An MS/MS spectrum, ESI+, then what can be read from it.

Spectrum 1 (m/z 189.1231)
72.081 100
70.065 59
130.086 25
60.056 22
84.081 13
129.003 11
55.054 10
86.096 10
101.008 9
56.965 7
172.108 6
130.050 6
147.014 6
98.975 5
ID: Likely formula C8H16N2O3 ([M+H]+, ion C8H17N2O3+). (p = 0.97). RT 0.3 min.
Annotated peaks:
  55.054: C4H7+
  70.065: C4H8N+
  72.081: C4H10N+
  84.081: C5H10N+
  86.096: C5H12N+
  130.050: C5H8NO3+
  130.086: C6H12NO2+
Structure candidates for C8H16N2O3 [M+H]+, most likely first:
  0.08 Val-L-Ala, CC(NC(=O)C(N)C(C)C)C(=O)O
  0.03 Ala-Val, CC(N)C(=O)NC(C(=O)O)C(C)C
  0.89 other

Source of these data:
Source: Mus musculus
Acquired on: Q Exactive
Study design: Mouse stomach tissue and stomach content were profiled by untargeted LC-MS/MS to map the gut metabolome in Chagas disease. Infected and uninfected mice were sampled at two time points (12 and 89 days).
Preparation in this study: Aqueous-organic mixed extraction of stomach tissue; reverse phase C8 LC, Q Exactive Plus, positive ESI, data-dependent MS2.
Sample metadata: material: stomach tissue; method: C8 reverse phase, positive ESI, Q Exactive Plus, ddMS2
Study: Mice GIMap Stomach Positive
